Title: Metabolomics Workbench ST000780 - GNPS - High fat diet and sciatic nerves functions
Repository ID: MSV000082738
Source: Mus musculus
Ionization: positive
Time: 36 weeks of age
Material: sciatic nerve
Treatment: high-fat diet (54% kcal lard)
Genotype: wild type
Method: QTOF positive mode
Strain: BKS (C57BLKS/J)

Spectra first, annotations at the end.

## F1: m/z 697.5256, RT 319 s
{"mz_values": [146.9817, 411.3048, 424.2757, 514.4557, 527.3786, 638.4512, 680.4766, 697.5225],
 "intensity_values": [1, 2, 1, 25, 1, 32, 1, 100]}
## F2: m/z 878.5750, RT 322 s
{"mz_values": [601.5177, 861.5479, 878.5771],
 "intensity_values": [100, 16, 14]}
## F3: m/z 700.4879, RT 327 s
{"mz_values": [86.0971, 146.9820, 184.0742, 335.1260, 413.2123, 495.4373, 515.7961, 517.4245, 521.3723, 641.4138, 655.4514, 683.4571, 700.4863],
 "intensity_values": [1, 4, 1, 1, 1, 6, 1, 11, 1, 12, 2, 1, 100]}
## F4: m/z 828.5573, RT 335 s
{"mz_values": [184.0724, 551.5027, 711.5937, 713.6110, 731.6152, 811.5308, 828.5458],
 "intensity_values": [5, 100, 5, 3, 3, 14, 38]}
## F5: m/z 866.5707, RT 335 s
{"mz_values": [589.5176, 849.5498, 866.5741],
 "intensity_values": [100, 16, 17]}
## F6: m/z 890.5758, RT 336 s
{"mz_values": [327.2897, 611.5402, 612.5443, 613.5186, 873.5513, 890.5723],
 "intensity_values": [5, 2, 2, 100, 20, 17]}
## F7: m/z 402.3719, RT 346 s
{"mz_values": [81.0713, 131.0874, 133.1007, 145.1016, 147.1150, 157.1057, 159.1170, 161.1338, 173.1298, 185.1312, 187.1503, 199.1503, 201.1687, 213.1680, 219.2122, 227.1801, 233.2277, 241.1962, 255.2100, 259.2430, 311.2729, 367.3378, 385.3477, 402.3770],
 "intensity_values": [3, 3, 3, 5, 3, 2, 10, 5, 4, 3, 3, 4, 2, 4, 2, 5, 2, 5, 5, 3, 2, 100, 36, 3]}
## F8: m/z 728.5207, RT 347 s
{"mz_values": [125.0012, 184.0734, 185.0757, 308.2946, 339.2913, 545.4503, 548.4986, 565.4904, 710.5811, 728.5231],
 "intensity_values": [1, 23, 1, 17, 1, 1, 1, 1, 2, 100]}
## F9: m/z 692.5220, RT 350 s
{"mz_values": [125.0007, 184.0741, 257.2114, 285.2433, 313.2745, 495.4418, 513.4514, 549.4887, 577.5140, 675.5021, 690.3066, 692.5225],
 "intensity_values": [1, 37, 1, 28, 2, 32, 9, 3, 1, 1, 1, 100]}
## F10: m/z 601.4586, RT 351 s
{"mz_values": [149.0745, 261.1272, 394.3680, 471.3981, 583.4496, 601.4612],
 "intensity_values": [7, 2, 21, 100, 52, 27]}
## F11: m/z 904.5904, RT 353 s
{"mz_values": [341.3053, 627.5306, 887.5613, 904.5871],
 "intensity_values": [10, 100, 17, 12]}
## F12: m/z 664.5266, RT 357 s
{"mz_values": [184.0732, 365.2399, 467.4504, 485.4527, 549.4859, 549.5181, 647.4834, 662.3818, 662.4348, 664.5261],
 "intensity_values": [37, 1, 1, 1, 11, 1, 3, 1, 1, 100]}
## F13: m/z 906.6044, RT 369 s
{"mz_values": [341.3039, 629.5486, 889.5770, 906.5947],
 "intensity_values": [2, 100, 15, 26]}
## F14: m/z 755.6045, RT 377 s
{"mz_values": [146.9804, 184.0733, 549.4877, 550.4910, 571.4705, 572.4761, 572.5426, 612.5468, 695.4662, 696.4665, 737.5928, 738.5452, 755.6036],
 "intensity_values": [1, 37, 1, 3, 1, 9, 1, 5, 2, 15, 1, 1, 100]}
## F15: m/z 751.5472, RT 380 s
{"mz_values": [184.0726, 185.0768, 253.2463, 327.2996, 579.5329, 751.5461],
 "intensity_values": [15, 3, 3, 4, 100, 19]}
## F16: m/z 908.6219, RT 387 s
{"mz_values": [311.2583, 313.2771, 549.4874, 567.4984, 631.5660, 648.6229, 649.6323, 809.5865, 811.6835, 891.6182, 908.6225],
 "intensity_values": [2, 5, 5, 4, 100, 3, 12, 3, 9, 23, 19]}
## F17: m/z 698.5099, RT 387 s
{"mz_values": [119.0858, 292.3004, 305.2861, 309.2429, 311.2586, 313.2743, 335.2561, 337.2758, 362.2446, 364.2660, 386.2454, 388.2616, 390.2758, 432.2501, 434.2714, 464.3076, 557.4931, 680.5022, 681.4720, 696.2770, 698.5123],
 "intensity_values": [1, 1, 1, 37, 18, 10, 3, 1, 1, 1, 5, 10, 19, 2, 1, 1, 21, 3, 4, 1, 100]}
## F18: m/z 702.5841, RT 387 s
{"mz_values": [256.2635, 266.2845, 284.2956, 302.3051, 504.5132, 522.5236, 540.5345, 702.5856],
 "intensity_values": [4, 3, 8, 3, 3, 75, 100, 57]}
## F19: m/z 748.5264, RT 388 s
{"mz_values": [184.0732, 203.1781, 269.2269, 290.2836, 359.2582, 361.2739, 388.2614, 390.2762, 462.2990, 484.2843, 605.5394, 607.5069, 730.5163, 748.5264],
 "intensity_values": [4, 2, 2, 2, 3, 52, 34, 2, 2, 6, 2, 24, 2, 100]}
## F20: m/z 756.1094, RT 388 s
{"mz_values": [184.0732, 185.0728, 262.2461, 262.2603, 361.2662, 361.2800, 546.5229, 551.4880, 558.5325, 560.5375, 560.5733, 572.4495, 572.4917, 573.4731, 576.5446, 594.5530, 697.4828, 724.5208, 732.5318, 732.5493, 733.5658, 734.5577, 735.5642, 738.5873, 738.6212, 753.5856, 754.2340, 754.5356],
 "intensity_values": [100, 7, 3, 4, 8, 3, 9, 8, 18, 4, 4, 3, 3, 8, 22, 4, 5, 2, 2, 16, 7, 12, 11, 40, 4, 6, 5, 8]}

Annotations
F1 (697.5256): Lipid SM 32:1;O2 (C37H75N2O6P, [M+Na]+); chains and positions are not fixed.
Fragment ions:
- 697.5225: precursor
- 638.4512: C34H66NNaO6P+ loss of C3H9N
- 411.3048: C24H44O3P+
F2 (878.5750): Likely formula C45H81O13P ([M+NH4]+, ion C45H85NO13P+). (p = 0.95).
Fragment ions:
- 878.5771: precursor
- 861.5479: C45H82O13P+ loss of NH3
- 601.5177: C39H69O4+
F3 (700.4879): Tentative: PC 28:0 (C36H72NO8P, [M+Na]+). Only the total of carbons and double bonds is known.
Fragment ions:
- 700.4863: precursor
- 641.4138: C33H63NaO8P+ loss of C3H9N
- 146.9820: C2H5NaO4P+
- 86.0971: C5H12N+
F4 (828.5573): Fragments are those of a phosphatidylinositol. Mass fits PI 32:0, C41H79O13P, as [M+NH4]+.
Fragment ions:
- 811.5308: C41H80O13P+ loss of NH3
- 551.5027: C35H67O4+
F5 (866.5707): Likely formula C44H81O13P ([M+NH4]+, ion C44H85NO13P+). (p = 1.00).
Fragment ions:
- 866.5741: precursor
- 849.5498: C44H82O13P+ loss of NH3
- 589.5176: C38H69O4+
F6 (890.5758): Fragments are those of a phosphatidylinositol. Mass fits PI 37:4, C46H81O13P, as [M+NH4]+.
Fragment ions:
- 890.5723: precursor
- 873.5513: C46H82O13P+ loss of NH3
- 613.5186: C40H69O4+
- 327.2897: C20H39O3+
F7 (402.3719): Ion formula C27H48NO+; adduct and structure open. Likely class: Steroids and steroid derivatives.
Fragment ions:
- 402.3770: precursor
- 385.3477: C27H45O+ loss of NH3
- 367.3378: C27H43+ loss of H2O + NH3
- 161.1338: C12H17+
- 159.1170: C12H15+
- 145.1016: C11H13+
F8 (728.5207): PC 32:3, C40H74NO8P, [M+H]+; phosphatidylcholine by its class-specific fragments. Sum composition; the individual chains are not resolved.
Fragment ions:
- 728.5231: precursor
- 339.2913: C21H39O3+
- 308.2946: C20H38NO+
- 184.0734: C5H15NO4P+
F9 (692.5220): Level 3: PC 29:0 | C37H74NO8P | [M+H]+.
Fragment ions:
- 692.5225: precursor
- 549.4887: C35H65O4+
- 513.4514: C31H61O5+
- 495.4418: C31H59O4+
- 313.2745: C19H37O3+
- 285.2433: C17H33O3+
- 184.0741: C5H15NO4P+
F10 (601.4586): Likely formula C33H64N2O5S ([M+H]+, ion C33H65N2O5S+). Likely class: Fatty Acyls. (p = 0.99).
Possible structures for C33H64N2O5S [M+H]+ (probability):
- CCCCCCCCCCCCCCCCCCCCCC(=O)SCCNC(=O)CCNC(=O)C(O)C(C)(C)CO (in silico) 0.19
- none of these 0.81
Fragment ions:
- 601.4612: precursor
- 583.4496: C33H63N2O4S+ loss of H2O
- 394.3680: C25H48NO2+
- 149.0745: C5H13N2OS+
F11 (904.5904): [M+NH4]+ of PI 38:4, C47H83O13P (rule-based lipid annotation). Sum composition; the individual chains are not resolved.
Fragment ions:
- 904.5871: precursor
- 887.5613: C47H84O13P+ loss of NH3
- 341.3053: C21H41O3+
F12 (664.5266): Lipid: PC O-28:0 (C36H74NO7P, [M+H]+).
Fragment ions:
- 664.5261: precursor
- 549.4859: C35H65O4+
- 184.0732: C5H15NO4P+
F13 (906.6044): PI 38:3, C47H85O13P, [M+NH4]+; phosphatidylinositol by its class-specific fragments.
Fragment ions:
- 889.5770: C47H86O13P+ loss of NH3
F14 (755.6045): Likely formula C43H83N2O6P ([M+H]+, ion C43H84N2O6P+).
Fragment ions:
- 755.6036: precursor
- 612.5468: C37H75NO3P+
- 184.0733: C5H15NO4P+
F15 (751.5472): Likely formula C40H79O10P ([M+H]+, ion C40H80O10P+). Likely class: Glycerophospholipids.
Fragment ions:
- 751.5461: precursor
- 579.5329: C37H71O4+
- 184.0726: C9H12O4+•
F16 (908.6219): Ion formula C47H91NO13P+; adduct and structure open. Likely class: Glycerophospholipids.
Fragment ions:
- 908.6225: precursor
- 891.6182: C47H90NO12P+•
- 649.6323: C46H81O+
- 631.5660: C41H75O4+
- 549.4874: C35H65O4+
F17 (698.5099): Likely formula C39H72NO7P ([M+H]+, ion C39H73NO7P+). Likely class: Glycerophospholipids.
Fragment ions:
- 698.5123: precursor
- 680.5022: C39H71NO6P+ loss of H2O
- 557.4931: C37H65O3+
- 432.2501: C21H39NO6P+
- 390.2758: C20H41NO4P+
- 388.2616: C20H39NO4P+
- 386.2454: C20H37NO4P+
- 313.2743: C19H37O3+
- 311.2586: C19H35O3+
- 309.2429: C19H33O3+
F18 (702.5841): C40H79NO8, [M+H]+: HexCer 34:0;O2 or an isomer (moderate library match). Sum composition; the individual chains are not resolved. (hexosylceramide).
Fragment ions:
- 702.5856: precursor
- 540.5345: C34H70NO3+
- 522.5236: C34H68NO2+
- 504.5132: C34H66NO+
- 284.2956: C18H38NO+
- 266.2845: C18H36N+
- 256.2635: C16H34NO+
F19 (748.5264): Ion formula C43H75NO7P+; adduct and structure open. (p = 1.00).
Fragment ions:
- 748.5264: precursor
- 730.5163: C43H73NO6P+ loss of H2O
- 484.2843: C25H43NO6P+
- 361.2739: C23H37O3+
- 359.2582: C23H35O3+
- 269.2269: C20H29+
- 184.0732: C5H15NO4P+
F20 (756.1094): No confident match or formula.
